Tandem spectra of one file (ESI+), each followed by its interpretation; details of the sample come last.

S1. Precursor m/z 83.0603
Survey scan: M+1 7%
51.077; 2
54.010; 2
55.018; 4
55.055; 24
56.050; 100 [C3H6N+]
83.061; 5 [C4H7N2+ precursor]
Annotation: The ion is C4H7N2+. May be an in-source fragment. Estimated probability 1.00. Eluted at 44 s. CE 40.

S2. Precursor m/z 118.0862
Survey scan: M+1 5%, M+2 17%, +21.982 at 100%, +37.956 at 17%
56.943; 5
58.065; 12 [C3H8N+]
59.073; 16
60.045; 100 [C2H6NO+]
71.049; 3
72.937; 11
90.948; 10
108.958; 5
118.086; 67 [C5H12NO2+ precursor]
Annotation: The ion is C5H12NO2+. Estimated probability 0.98. Eluted at 23 s. CE 40.

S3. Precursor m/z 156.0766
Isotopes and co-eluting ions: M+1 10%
58.066; 7
82.052; 4
83.061; 14 [C4H7N2+ (*Cc1c[nH]cn1)]
93.045; 8 [C5H5N2+]
95.060; 7 [C5H7N2+]
110.071; 100 [C5H8N3+ histidine immonium]
111.075; 3
140.143; 3
156.077; 9 [C6H10N3O2+ precursor]
Annotation: Level 2: histidine | C6H9N3O2 | [M+H]+ | NC(Cc1c[nH]cn1)C(=O)O. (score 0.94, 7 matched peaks). Eluted at 45 s. CE 40.

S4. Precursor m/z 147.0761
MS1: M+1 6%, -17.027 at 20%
56.050; 9 [C3H6N+]
74.024; 8
83.049; 7
84.044; 100 [C4H6NO+]
85.028; 3 [C4H5O2+]
88.039; 5
100.076; 6
101.071; 14 [C4H9N2O+]
102.055; 11 [C4H8NO2+]
130.050; 34 [C5H8NO3+]
Annotation: [M+H]+ of Glutamine (C5H10N2O3); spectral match. C(N)(=O)CCC(N)C(=O)O. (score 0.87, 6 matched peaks). Eluted at 48 s. CE 40.

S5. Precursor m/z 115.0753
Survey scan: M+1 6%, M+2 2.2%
55.055; 9 [C4H7+]
57.034; 6 [C3H5O+]
69.070; 100 [C5H9+]
71.029; 9
71.049; 6 [C4H7O+]
72.937; 6
73.065; 18 [C4H9O+]
79.054; 5 [C6H7+]
97.065; 34 [C6H9O+]
115.075; 8 [C6H11O2+ precursor]
Annotation: Ion C6H11O2+, likely [M+H]+ of C6H10O2; structure open. Estimated probability 0.96. Eluted at 7 s. CE 40.

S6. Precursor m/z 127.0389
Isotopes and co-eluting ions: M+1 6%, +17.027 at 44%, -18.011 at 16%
53.039; 19 [C4H5+]
55.018; 13 [C3H3O+]
69.034; 62 [C4H5O+]
81.034; 65 [C5H5O+]
83.013; 4 [C4H3O2+]
85.028; 4 [C4H5O2+]
97.029; 100 [C5H5O2+]
99.044; 6 [C5H7O2+]
109.028; 25 [C6H5O2+]
127.039; 11 [C6H7O3+ precursor]
Annotation: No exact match. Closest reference: Vanillin, COc1cc(C=O)ccc1O ([M+H]+ 153.0546), shifted by -26.0157 (-C2H2). Likely C6H6O3, observed as [M+H]+. Reads as C2H2 fewer. Treat the relationship as a lead only. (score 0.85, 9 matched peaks). Eluted at 45 s. CE 40.

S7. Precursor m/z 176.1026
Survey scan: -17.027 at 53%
55.935; 17
70.065; 100 [C4H8N+]
74.060; 20
97.008; 11
113.071; 47 [C5H9N2O+]
116.071; 12 [C5H10NO2+]
118.087; 12
125.003; 13
146.961; 12
159.076; 38 [C6H11N2O3+]
Annotation: C6H13N3O3, [M+H]+: Citrulline or an isomer (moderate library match). NC(CCCNC(N)=O)C(=O)O. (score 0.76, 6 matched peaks). Eluted at 51 s. CE 40.

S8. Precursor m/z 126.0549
53.039; 32 [C4H5+]
55.018; 18 [C3H3O+]
56.965; 31
69.034; 72 [C4H5O+]
81.033; 100 [C5H5O+]
84.960; 86
90.903; 21
97.028; 99 [C5H5O2+]
102.970; 30
109.028; 56 [C6H5O2+]
Annotation: The ion is C6H8NO2+. Estimated probability 0.98. Eluted at 47 s. CE 40.

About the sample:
Sample origin: Canis lupus familiaris
Mass spectrometer: Thermo Q Exactive Orbitrap
Sample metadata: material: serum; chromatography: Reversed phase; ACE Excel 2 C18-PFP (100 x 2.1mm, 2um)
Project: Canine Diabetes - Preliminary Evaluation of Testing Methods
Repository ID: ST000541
